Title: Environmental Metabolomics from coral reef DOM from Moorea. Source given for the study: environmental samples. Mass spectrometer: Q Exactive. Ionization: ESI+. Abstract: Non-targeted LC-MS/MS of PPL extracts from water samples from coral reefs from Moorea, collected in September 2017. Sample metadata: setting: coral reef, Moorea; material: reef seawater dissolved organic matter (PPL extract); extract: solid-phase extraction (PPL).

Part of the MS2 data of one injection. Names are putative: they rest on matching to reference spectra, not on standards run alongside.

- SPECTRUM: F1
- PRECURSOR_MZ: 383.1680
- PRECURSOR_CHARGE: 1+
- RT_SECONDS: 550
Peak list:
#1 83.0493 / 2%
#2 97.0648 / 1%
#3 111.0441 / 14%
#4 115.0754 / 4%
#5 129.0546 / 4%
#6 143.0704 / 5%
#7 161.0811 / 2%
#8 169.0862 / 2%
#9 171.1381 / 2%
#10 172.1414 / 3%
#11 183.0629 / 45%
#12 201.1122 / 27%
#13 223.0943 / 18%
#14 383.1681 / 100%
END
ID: Likely formula C17H28O8 ([M+Na]+, ion C17H28NaO8+). (p = 0.99).
Peaks: 83.0493: C5H7O+ | 111.0441: C6H7O2+ | 115.0754: C6H11O2+ | 129.0546: C6H9O3+ | 143.0704: C7H11O3+ | 161.0811: C7H13O4+ | 171.1381: C10H19O2+ | 183.0629: C7H12NaO4+ | 201.1122: C10H17O4+ | 223.0943: C10H16NaO4+ | 383.1681: precursor

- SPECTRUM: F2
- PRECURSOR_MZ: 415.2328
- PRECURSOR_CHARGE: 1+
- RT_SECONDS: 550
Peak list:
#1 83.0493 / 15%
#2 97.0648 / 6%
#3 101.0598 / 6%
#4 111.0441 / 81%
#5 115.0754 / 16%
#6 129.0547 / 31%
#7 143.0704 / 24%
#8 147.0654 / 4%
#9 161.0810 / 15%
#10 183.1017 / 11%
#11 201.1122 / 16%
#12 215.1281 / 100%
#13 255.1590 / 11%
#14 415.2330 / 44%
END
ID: The ion is C21H35O8+. (p = 0.96).
Peaks: 83.0493: C5H7O+ | 97.0648: C6H9O+ | 101.0598: C5H9O2+ | 111.0441: C6H7O2+ | 115.0754: C6H11O2+ | 129.0547: C6H9O3+ | 143.0704: C7H11O3+ | 147.0654: C6H11O4+ | 161.0810: C7H13O4+ | 183.1017: C10H15O3+ | 201.1122: C10H17O4+ | 215.1281: C11H19O4+ | 255.1590: C14H23O4+ | 415.2330: precursor

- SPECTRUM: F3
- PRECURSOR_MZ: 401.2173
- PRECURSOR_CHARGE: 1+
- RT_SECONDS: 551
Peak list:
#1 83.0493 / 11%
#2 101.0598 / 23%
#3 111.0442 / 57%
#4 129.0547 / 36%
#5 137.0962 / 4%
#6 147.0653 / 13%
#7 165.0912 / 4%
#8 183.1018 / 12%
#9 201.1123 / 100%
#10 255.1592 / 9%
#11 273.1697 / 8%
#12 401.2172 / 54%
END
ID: The ion is C20H33O8+. Class: Carboxylic acids and derivatives. (p = 1.00).
Peaks: 83.0493: C5H7O+ | 101.0598: C5H9O2+ | 111.0442: C6H7O2+ | 129.0547: C6H9O3+ | 147.0653: C6H11O4+ | 183.1018: C10H15O3+ | 201.1123: C10H17O4+ | 255.1592: C14H23O4+ | 273.1697: C14H25O5+ | 401.2172: precursor

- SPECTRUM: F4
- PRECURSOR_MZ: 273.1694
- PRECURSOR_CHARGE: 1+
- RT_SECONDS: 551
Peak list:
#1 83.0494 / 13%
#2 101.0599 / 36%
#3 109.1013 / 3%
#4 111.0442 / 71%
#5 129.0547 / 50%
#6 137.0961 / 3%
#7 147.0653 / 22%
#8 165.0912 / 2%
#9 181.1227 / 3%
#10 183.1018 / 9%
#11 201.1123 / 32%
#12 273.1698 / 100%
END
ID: The ion is C14H25O5+. (p = 0.98).
Peaks: 83.0494: C5H7O+ | 101.0599: C5H9O2+ | 111.0442: C6H7O2+ | 129.0547: C6H9O3+ | 147.0653: C6H11O4+ | 183.1018: C10H15O3+ (loss of C4H10O2) | 201.1123: C10H17O4+ (loss of C4H8O) | 273.1698: precursor

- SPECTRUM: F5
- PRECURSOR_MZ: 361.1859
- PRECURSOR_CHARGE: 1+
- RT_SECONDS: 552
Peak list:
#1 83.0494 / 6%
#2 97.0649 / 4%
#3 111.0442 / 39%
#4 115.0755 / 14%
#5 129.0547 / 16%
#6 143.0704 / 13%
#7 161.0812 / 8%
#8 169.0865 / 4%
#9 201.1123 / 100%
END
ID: The ion is C17H29O8+. (p = 1.00).
Peaks: 83.0494: C5H7O+ | 97.0649: C6H9O+ | 111.0442: C6H7O2+ | 115.0755: C6H11O2+ | 129.0547: C6H9O3+ | 143.0704: C7H11O3+ | 161.0812: C7H13O4+ | 201.1123: C10H17O4+

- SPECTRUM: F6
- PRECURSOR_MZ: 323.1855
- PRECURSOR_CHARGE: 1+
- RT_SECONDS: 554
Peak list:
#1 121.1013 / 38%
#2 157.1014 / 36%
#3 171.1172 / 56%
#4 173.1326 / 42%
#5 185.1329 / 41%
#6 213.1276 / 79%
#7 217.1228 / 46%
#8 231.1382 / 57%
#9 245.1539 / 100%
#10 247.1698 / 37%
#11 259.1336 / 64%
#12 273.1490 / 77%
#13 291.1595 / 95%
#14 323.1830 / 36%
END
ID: The ion is C18H27O5+. (p = 1.00).
Peaks: 121.1013: C9H13+ | 157.1014: C12H13+ | 171.1172: C13H15+ | 173.1326: C13H17+ | 185.1329: C14H17+ | 213.1276: C15H17O+ | 217.1228: C14H17O2+ | 231.1382: C15H19O2+ (loss of C3H8O3) | 245.1539: C16H21O2+ (loss of C2H6O3) | 247.1698: C16H23O2+ (loss of C2H4O3) | 259.1336: C16H19O3+ (loss of C2H8O2) | 273.1490: C17H21O3+ (loss of CH6O2) | 291.1595: C17H23O4+ (loss of CH4O) | 323.1830: precursor

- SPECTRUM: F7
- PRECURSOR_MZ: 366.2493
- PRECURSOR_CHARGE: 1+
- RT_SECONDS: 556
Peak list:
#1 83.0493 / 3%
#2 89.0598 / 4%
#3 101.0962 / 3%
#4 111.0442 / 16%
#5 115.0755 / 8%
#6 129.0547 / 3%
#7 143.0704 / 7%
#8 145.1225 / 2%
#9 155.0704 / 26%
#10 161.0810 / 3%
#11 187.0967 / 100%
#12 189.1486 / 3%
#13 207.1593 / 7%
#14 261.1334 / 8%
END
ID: Likely formula C17H32O7 ([M+NH4]+, ion C17H36NO7+). (p = 0.99).
Peaks: 89.0598: C4H9O2+ | 111.0442: C6H7O2+ | 115.0755: C6H11O2+ | 143.0704: C7H11O3+ | 155.0704: C8H11O3+ | 187.0967: C9H15O4+ | 207.1593: C10H23O4+
Structure candidates for C17H32O7 [M+NH4]+, most likely first: 0.15 CCCCOCCOCCOCCOC(=O)CCCCC(=O)OC (in silico) | 0.85 not listed

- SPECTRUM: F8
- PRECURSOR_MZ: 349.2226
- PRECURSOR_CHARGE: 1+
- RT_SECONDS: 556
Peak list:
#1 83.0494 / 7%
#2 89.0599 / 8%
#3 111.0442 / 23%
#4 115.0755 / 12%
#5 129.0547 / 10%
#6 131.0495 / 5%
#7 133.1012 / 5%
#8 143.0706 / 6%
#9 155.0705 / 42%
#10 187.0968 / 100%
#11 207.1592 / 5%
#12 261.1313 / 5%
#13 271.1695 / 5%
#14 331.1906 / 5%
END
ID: Likely formula C17H32O7 ([M+H]+, ion C17H33O7+). (p = 0.97).
Peaks: 83.0494: C5H7O+ | 89.0599: C4H9O2+ | 111.0442: C6H7O2+ | 115.0755: C6H11O2+ | 129.0547: C6H9O3+ | 131.0495: C9H7O+ | 133.1012: C10H13+ | 143.0706: C7H11O3+ | 155.0705: C8H11O3+ | 187.0968: C9H15O4+ | 207.1592: C10H23O4+

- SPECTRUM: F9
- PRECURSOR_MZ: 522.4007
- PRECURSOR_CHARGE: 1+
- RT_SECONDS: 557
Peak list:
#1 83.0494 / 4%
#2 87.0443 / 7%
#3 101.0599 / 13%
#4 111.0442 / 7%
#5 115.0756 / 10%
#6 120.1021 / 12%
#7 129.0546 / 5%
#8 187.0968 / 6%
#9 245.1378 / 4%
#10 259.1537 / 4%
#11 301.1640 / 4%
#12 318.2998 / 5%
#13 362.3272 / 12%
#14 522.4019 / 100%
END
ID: The ion is C27H56NO8+. (p = 0.97).
Peaks: 83.0494: C5H7O+ | 87.0443: C4H7O2+ | 101.0599: C5H9O2+ | 111.0442: C6H7O2+ | 115.0756: C6H11O2+ | 120.1021: C5H14NO2+ | 129.0546: C6H9O3+ | 187.0968: C9H15O4+ | 245.1378: C12H21O5+ | 259.1537: C13H23O5+ | 318.2998: C18H40NO3+ | 362.3272: C20H44NO4+ | 522.4019: precursor

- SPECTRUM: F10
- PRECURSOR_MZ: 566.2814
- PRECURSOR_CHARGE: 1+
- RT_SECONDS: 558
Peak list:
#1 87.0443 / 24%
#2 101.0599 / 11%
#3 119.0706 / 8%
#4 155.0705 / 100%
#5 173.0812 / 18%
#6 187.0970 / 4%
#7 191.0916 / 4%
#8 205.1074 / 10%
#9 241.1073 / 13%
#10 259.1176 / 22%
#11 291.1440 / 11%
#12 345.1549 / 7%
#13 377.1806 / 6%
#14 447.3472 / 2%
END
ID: Likely formula C25H40O13 ([M+NH4]+, ion C25H44NO13+). Class: Carboxylic acids and derivatives. (p = 0.99).
Peaks: 87.0443: C4H7O2+ | 101.0599: C5H9O2+ | 119.0706: C5H11O3+ | 155.0705: C8H11O3+ | 173.0812: C8H13O4+ | 187.0970: C9H15O4+ | 191.0916: C8H15O5+ | 205.1074: C9H17O5+ | 241.1073: C12H17O5+ | 259.1176: C12H19O6+ | 291.1440: C13H23O7+ | 345.1549: C16H25O8+ | 377.1806: C17H29O9+
Structure candidates for C25H40O13 [M+NH4]+, most likely first: 0.16 COC(=O)CC(C)OC(=O)CC(C)OC(=O)CC(C)OC(=O)CC(C)OC(=O)CC(C)OC(=O)CC(C)O (in silico) | 0.84 not listed

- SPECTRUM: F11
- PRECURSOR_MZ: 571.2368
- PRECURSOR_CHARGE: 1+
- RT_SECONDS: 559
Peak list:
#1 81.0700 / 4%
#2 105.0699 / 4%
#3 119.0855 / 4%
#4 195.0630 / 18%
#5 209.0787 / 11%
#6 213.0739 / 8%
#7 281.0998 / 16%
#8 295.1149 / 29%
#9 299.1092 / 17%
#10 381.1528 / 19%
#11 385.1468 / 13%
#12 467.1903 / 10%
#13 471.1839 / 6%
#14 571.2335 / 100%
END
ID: Likely formula C25H40O13 ([M+Na]+, ion C25H40NaO13+). Class: Carboxylic acids and derivatives. (p = 0.99).
Peaks: 81.0700: C6H9+ | 105.0699: C8H9+ | 119.0855: C9H11+ | 195.0630: C8H12NaO4+ | 209.0787: C9H14NaO4+ | 213.0739: C8H14NaO5+ | 281.0998: C12H18NaO6+ | 295.1149: C13H20NaO6+ | 381.1528: C17H26NaO8+ | 385.1468: C16H26NaO9+ | 471.1839: C20H32NaO11+ | 571.2335: precursor
Structure candidates for C25H40O13 [M+Na]+, most likely first: 0.07 CCC(O)C(=O)OC(CC)C(=O)OC(CC)C(=O)OC(CC)C(=O)OC(CC)C(=O)OC(CC)C(=O)OC | 0.06 COC(=O)CC(C)OC(=O)CC(C)OC(=O)CC(C)OC(=O)CC(C)OC(=O)CC(C)OC(=O)CC(C)O (in silico) | 0.87 not listed

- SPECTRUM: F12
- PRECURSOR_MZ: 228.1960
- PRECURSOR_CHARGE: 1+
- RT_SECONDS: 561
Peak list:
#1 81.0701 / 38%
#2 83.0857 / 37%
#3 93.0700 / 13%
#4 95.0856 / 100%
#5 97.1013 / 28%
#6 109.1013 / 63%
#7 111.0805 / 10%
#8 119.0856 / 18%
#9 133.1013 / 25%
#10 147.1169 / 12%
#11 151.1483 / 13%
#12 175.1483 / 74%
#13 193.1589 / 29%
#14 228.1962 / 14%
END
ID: The ion is C13H26NO2+. Class: Fatty Acyls. (p = 1.00).
Peaks: 81.0701: C6H9+ | 83.0857: C6H11+ | 93.0700: C7H9+ | 95.0856: C7H11+ | 97.1013: C7H13+ | 109.1013: C8H13+ | 111.0805: C7H11O+ | 119.0856: C9H11+ | 133.1013: C10H13+ (loss of C3H13NO2) | 147.1169: C11H15+ (loss of C2H11NO2) | 151.1483: C11H19+ (loss of C2H7NO2) | 175.1483: C13H19+ (loss of 2 H2O + NH3) | 193.1589: C13H21O+ (loss of H2O + NH3) | 228.1962: precursor

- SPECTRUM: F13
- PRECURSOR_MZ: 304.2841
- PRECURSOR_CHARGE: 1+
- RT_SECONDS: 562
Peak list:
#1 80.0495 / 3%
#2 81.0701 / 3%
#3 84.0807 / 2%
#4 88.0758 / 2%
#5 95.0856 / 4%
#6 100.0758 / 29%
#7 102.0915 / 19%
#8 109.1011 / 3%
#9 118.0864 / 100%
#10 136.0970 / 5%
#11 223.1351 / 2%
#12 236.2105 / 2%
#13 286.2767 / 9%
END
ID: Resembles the [M+H]+ spectrum of Lauryldiethanolamine (CCCCCCCCCCCCN(CCO)CCO, m/z 274.2741); the precursor differs by +CH2O. Formula C17H37NO3, [M+H]+. The link is tentative.
Peaks: 88.0758: C4H10NO+ | 100.0758: C5H10NO+ | 102.0915: C5H12NO+ | 118.0864: C5H12NO2+ | 136.0970: C5H14NO3+

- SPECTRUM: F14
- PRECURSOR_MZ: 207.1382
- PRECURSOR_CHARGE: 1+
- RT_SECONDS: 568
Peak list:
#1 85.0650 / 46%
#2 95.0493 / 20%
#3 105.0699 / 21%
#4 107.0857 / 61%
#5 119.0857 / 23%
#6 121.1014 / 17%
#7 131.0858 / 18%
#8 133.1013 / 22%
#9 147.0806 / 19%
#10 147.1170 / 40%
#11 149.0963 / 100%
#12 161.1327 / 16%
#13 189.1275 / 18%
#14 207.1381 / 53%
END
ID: The ion is C13H19O2+. (p = 1.00).
Peaks: 85.0650: C5H9O+ | 95.0493: C6H7O+ | 105.0699: C8H9+ | 107.0857: C8H11+ | 119.0857: C9H11+ (loss of C4H8O2) | 121.1014: C9H13+ (loss of C4H6O2) | 131.0858: C10H11+ (loss of C3H8O2) | 133.1013: C10H13+ (loss of C3H6O2) | 147.0806: C10H11O+ (loss of C3H8O) | 147.1170: C11H15+ (loss of C2H4O2) | 149.0963: C10H13O+ (loss of C3H6O) | 161.1327: C12H17+ (loss of CH2O2) | 189.1275: C13H17O+ (loss of H2O) | 207.1381: precursor

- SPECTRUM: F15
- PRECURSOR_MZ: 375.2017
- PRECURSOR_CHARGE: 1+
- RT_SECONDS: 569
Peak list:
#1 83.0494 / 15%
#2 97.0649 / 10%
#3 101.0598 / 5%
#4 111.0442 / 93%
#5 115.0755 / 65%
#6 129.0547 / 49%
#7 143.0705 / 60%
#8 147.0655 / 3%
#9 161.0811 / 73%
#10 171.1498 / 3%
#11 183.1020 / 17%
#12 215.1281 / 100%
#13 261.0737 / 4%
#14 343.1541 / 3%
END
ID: Likely formula C18H30O8 ([M+H]+, ion C18H31O8+). (p = 0.97).
Peaks: 83.0494: C5H7O+ | 97.0649: C6H9O+ | 101.0598: C5H9O2+ | 111.0442: C6H7O2+ | 115.0755: C6H11O2+ | 129.0547: C6H9O3+ | 143.0705: C7H11O3+ | 161.0811: C7H13O4+ | 183.1020: C10H15O3+ | 215.1281: C11H19O4+
Structure candidates for C18H30O8 [M+H]+, most likely first: 0.16 COC(=O)CCCCC(=O)OCCCCOC(=O)CCCCC(=O)OC | 0.84 not listed

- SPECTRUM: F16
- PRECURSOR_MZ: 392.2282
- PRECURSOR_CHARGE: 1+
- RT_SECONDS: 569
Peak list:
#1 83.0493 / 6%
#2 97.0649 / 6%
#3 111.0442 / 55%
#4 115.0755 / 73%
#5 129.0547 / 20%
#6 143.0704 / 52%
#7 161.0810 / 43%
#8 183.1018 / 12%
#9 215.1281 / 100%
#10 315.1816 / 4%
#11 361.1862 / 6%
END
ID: Likely formula C18H30O8 ([M+NH4]+, ion C18H34NO8+). (p = 1.00).
Peaks: 83.0493: C5H7O+ | 97.0649: C6H9O+ | 111.0442: C6H7O2+ | 115.0755: C6H11O2+ | 129.0547: C6H9O3+ | 143.0704: C7H11O3+ | 161.0810: C7H13O4+ | 183.1018: C10H15O3+ | 215.1281: C11H19O4+ | 361.1862: C17H29O8+ (loss of CH5N)
Structure candidates for C18H30O8 [M+NH4]+, most likely first: 0.27 COC(=O)CCCCC(=O)OCCCCOC(=O)CCCCC(=O)OC | 0.73 not listed

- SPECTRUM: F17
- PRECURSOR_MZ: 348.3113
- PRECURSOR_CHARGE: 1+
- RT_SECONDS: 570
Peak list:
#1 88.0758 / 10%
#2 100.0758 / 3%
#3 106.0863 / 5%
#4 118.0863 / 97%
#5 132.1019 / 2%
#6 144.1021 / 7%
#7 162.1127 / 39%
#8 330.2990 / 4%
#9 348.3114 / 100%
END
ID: The ion is C19H42NO4+. Class: Organooxygen compounds. (p = 1.00).
Peaks: 88.0758: C4H10NO+ | 106.0863: C4H12NO2+ | 118.0863: C5H12NO2+ | 144.1021: C7H14NO2+ | 162.1127: C7H16NO3+ | 348.3114: precursor

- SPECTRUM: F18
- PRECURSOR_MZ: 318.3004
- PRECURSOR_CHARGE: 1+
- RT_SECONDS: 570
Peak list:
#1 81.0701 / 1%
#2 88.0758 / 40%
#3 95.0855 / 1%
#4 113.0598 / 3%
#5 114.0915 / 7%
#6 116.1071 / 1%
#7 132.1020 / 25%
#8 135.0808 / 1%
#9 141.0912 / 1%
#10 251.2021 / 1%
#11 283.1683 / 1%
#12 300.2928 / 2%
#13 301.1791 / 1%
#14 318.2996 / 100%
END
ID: The ion is C18H40NO3+. Class: Organooxygen compounds. (p = 1.00).
Peaks: 88.0758: C4H10NO+ | 113.0598: C6H9O2+ | 114.0915: C6H12NO+ | 132.1020: C6H14NO2+ | 318.2996: precursor

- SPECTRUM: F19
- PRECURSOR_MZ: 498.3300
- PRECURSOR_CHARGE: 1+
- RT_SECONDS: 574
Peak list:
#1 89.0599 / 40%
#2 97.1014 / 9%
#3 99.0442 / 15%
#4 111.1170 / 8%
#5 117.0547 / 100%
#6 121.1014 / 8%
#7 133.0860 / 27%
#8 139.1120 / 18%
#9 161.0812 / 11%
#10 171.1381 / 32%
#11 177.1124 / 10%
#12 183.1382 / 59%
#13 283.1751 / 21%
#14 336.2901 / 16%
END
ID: Likely formula C23H44O10 ([M+NH4]+, ion C23H48NO10+). (p = 0.98).
Peaks: 89.0599: C4H9O2+ | 97.1014: C7H13+ | 99.0442: C5H7O2+ | 111.1170: C8H15+ | 117.0547: C5H9O3+ | 121.1014: C9H13+ | 133.0860: C6H13O3+ | 139.1120: C9H15O+ | 161.0812: C7H13O4+ | 171.1381: C10H19O2+ | 177.1124: C8H17O4+ | 183.1382: C11H19O2+ | 283.1751: C12H27O7+ | 336.2901: C21H38NO2+

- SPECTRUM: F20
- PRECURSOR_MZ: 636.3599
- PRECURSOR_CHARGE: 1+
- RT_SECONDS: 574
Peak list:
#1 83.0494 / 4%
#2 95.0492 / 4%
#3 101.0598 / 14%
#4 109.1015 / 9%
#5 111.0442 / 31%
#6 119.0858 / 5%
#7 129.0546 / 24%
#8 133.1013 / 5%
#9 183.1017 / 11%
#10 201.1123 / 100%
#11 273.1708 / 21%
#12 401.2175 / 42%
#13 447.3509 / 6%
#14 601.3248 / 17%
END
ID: Likely formula C30H50O13 ([M+NH4]+, ion C30H54NO13+). (p = 0.97).
Peaks: 83.0494: C5H7O+ | 95.0492: C6H7O+ | 101.0598: C5H9O2+ | 109.1015: C8H13+ | 111.0442: C6H7O2+ | 119.0858: C9H11+ | 129.0546: C6H9O3+ | 133.1013: C10H13+ | 183.1017: C10H15O3+ | 201.1123: C10H17O4+ | 273.1708: C14H25O5+ | 401.2175: C20H33O8+

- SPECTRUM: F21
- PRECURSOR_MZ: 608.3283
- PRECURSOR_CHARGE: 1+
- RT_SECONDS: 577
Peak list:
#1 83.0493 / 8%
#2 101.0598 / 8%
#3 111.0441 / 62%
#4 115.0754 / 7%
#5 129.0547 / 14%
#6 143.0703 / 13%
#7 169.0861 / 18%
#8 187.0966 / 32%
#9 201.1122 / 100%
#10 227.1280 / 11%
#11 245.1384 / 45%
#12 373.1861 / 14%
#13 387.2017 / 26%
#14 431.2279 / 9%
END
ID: Likely formula C28H46O13 ([M+NH4]+, ion C28H50NO13+). (p = 0.99).
Peaks: 83.0493: C5H7O+ | 101.0598: C5H9O2+ | 111.0441: C6H7O2+ | 115.0754: C6H11O2+ | 129.0547: C6H9O3+ | 143.0703: C7H11O3+ | 169.0861: C9H13O3+ | 187.0966: C9H15O4+ | 201.1122: C10H17O4+ | 227.1280: C12H19O4+ | 245.1384: C12H21O5+ | 373.1861: C18H29O8+ | 387.2017: C19H31O8+ | 431.2279: C21H35O9+

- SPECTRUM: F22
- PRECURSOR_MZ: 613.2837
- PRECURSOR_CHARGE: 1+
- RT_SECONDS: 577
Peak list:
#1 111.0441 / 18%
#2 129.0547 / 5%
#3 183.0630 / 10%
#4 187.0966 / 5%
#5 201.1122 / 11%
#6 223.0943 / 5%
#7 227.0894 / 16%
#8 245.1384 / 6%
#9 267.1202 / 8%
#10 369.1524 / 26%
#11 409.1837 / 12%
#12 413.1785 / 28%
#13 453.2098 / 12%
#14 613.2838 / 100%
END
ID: Likely formula C28H46O13 ([M+Na]+, ion C28H46NaO13+). (p = 0.96).
Peaks: 111.0441: C6H7O2+ | 129.0547: C6H9O3+ | 183.0630: C7H12NaO4+ | 187.0966: C9H15O4+ | 201.1122: C10H17O4+ | 223.0943: C10H16NaO4+ | 227.0894: C9H16NaO5+ | 245.1384: C12H21O5+ | 267.1202: C12H20NaO5+ | 369.1524: C16H26NaO8+ | 409.1837: C19H30NaO8+ | 413.1785: C18H30NaO9+ | 453.2098: C21H34NaO9+ | 613.2838: precursor

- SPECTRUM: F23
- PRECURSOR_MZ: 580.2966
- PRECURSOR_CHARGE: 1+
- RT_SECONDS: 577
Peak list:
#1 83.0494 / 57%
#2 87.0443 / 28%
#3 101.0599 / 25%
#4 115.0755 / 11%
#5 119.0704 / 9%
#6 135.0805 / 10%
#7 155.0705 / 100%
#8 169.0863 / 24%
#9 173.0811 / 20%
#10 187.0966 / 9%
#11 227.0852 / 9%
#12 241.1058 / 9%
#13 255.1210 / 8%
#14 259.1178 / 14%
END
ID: Likely formula C26H42O13 ([M+NH4]+, ion C26H46NO13+). (p = 0.99).
Peaks: 83.0494: C5H7O+ | 87.0443: C4H7O2+ | 101.0599: C5H9O2+ | 115.0755: C6H11O2+ | 119.0704: C5H11O3+ | 135.0805: C9H11O+ | 155.0705: C8H11O3+ | 169.0863: C9H13O3+ | 173.0811: C8H13O4+ | 187.0966: C9H15O4+ | 227.0852: C18H11+ | 259.1178: C12H19O6+

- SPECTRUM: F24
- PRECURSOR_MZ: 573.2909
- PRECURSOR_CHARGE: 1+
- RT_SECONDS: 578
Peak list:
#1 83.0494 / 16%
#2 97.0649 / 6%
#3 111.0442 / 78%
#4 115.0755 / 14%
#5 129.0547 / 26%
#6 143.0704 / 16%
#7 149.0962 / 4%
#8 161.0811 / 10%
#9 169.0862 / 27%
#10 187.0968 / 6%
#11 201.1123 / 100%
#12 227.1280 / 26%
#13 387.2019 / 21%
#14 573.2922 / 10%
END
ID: Best ion formula, uncertain: C28H45O12+. This ion alone may not settle the call. (p = 0.78).
Peaks: 83.0494: C5H7O+ | 97.0649: C6H9O+ | 111.0442: C6H7O2+ | 115.0755: C6H11O2+ | 129.0547: C6H9O3+ | 143.0704: C7H11O3+ | 161.0811: C7H13O4+ | 169.0862: C9H13O3+ | 187.0968: C9H15O4+ | 201.1123: C10H17O4+ | 227.1280: C12H19O4+ | 387.2019: C19H31O8+ | 573.2922: precursor

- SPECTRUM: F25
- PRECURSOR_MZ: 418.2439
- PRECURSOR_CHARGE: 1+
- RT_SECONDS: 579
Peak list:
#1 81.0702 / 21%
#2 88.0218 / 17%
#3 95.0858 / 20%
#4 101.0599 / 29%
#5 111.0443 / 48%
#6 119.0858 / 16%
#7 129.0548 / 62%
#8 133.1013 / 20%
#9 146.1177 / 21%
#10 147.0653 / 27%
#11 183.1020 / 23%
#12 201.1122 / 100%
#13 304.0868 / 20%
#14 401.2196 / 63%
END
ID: The ion is C20H36NO8+. (p = 1.00).
Peaks: 81.0702: C6H9+ | 95.0858: C7H11+ | 101.0599: C5H9O2+ | 111.0443: C6H7O2+ | 119.0858: C9H11+ | 129.0548: C6H9O3+ | 133.1013: C10H13+ | 147.0653: C6H11O4+ | 183.1020: C10H15O3+ | 201.1122: C10H17O4+

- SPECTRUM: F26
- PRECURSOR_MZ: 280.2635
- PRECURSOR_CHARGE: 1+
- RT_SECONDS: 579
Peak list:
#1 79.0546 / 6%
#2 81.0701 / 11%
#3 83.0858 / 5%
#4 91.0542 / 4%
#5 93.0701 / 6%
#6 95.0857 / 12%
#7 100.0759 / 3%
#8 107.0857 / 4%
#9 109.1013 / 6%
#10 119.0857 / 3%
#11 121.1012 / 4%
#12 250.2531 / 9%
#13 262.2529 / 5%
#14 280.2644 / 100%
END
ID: The ion is C18H34NO+. (p = 0.98).
Peaks: 79.0546: C6H7+ | 81.0701: C6H9+ | 83.0858: C6H11+ | 91.0542: C7H7+ | 93.0701: C7H9+ | 95.0857: C7H11+ | 100.0759: C5H10NO+ | 107.0857: C8H11+ | 109.1013: C8H13+ | 119.0857: C9H11+ | 121.1012: C9H13+ | 250.2531: C17H32N+ (loss of CH2O) | 262.2529: C18H32N+ (loss of H2O) | 280.2644: precursor

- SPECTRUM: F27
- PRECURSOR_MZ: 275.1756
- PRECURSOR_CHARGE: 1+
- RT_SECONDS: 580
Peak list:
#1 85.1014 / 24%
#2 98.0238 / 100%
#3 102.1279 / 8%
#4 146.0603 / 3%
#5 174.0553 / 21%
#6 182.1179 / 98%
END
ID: Likely formula C16H22N2O2 ([M+H]+, ion C16H23N2O2+). Class: Benzene and substituted derivatives. (p = 0.97).
Peaks: 85.1014: C6H13+ | 98.0238: C4H4NO2+ | 102.1279: C6H16N+ | 174.0553: C10H8NO2+ | 182.1179: C10H16NO2+ (loss of C6H7N)

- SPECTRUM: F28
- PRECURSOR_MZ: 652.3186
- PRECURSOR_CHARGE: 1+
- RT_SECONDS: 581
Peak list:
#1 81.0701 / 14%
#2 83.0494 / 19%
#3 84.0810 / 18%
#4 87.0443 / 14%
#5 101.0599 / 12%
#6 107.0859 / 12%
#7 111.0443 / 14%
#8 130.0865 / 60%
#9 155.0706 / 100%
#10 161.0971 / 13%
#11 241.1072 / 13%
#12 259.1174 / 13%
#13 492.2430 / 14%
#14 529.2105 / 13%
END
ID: The ion is C29H50NO15+. Class: Carboxylic acids and derivatives. (p = 0.97).
Peaks: 81.0701: C6H9+ | 83.0494: C5H7O+ | 87.0443: C4H7O2+ | 101.0599: C5H9O2+ | 107.0859: C8H11+ | 111.0443: C6H7O2+ | 155.0706: C8H11O3+ | 161.0971: C11H13O+ | 241.1072: C12H17O5+ | 259.1174: C12H19O6+ | 492.2430: C22H38NO11+

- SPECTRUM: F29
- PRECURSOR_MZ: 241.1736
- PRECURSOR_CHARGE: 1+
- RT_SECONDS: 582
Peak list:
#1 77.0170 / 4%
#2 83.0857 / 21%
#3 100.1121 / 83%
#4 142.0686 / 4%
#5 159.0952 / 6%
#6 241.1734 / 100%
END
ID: [M+H]+, C13H24N2S, S=C(NC1CCCCC1)NC1CCCCC1, N,N'-Dicyclohexylthiourea [level 2].
Peaks: 83.0857: C6H11+ (*C1CCCCC1) | 100.1121: C6H14N+ (*NC1CCCCC1) | 142.0686: C7H12NS+ (*C(=S)NC1CCCCC1) | 159.0952: C7H15N2S+ (*NC(=S)NC1CCCCC1) | 241.1734: precursor

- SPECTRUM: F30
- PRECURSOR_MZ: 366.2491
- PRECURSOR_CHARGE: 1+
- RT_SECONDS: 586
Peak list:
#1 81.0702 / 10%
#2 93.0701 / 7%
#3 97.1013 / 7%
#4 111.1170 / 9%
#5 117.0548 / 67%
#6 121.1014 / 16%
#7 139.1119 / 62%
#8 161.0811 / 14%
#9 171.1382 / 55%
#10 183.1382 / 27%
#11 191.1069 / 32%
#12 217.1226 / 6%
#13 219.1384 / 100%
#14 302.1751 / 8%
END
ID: Likely formula C17H32O7 ([M+NH4]+, ion C17H36NO7+). (p = 0.95).
Peaks: 81.0702: C6H9+ | 93.0701: C7H9+ | 97.1013: C7H13+ | 111.1170: C8H15+ | 117.0548: C5H9O3+ | 121.1014: C9H13+ | 139.1119: C9H15O+ | 161.0811: C7H13O4+ | 171.1382: C10H19O2+ | 183.1382: C11H19O2+ | 191.1069: C12H15O2+ | 219.1384: C14H19O2+

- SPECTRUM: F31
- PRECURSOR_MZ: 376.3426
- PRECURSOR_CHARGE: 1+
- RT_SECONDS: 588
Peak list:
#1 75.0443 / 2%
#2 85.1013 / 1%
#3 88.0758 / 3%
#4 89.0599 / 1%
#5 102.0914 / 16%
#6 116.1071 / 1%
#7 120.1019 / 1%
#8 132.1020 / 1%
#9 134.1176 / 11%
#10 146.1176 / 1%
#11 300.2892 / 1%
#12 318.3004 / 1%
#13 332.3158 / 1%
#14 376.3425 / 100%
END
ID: The ion is C21H46NO4+. Class: Organonitrogen compounds. (p = 1.00).
Peaks: 75.0443: C3H7O2+ | 85.1013: C6H13+ | 88.0758: C4H10NO+ | 102.0914: C5H12NO+ | 116.1071: C6H14NO+ | 120.1019: C5H14NO2+ | 132.1020: C6H14NO2+ | 134.1176: C6H16NO2+ | 146.1176: C7H16NO2+ | 318.3004: C18H40NO3+ (loss of C3H6O) | 332.3158: C19H42NO3+ (loss of C2H4O) | 376.3425: precursor

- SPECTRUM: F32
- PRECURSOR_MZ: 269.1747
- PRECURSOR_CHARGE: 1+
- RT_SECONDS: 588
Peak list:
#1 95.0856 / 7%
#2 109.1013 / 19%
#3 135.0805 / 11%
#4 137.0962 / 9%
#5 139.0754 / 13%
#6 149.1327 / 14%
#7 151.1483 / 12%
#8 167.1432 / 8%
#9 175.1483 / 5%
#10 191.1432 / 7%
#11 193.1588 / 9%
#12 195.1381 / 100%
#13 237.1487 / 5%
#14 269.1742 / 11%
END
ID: Likely formula C15H24O4 ([M+H]+, ion C15H25O4+). (p = 0.91).
Peaks: 95.0856: C7H11+ | 109.1013: C8H13+ | 135.0805: C9H11O+ | 137.0962: C9H13O+ | 139.0754: C8H11O2+ | 149.1327: C11H17+ | 151.1483: C11H19+ | 167.1432: C11H19O+ | 175.1483: C13H19+ (loss of C2H6O4) | 191.1432: C13H19O+ (loss of C2H6O3) | 193.1588: C13H21O+ (loss of C2H4O3) | 195.1381: C12H19O2+ (loss of C3H6O2) | 237.1487: C14H21O3+ (loss of CH4O) | 269.1742: precursor

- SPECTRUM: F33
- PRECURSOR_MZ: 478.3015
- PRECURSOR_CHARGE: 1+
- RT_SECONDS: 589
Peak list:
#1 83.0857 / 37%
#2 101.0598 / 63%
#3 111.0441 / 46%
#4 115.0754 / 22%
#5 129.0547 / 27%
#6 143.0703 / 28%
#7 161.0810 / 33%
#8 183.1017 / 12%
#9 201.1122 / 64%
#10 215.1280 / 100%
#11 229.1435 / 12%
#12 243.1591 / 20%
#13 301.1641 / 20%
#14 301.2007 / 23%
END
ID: Likely formula C23H40O9 ([M+NH4]+, ion C23H44NO9+). (p = 1.00).
Peaks: 83.0857: C6H11+ | 101.0598: C5H9O2+ | 111.0441: C6H7O2+ | 115.0754: C6H11O2+ | 129.0547: C6H9O3+ | 143.0703: C7H11O3+ | 161.0810: C7H13O4+ | 183.1017: C10H15O3+ | 201.1122: C10H17O4+ | 215.1280: C11H19O4+ | 229.1435: C12H21O4+ | 243.1591: C13H23O4+ | 301.1641: C15H25O6+ | 301.2007: C16H29O5+
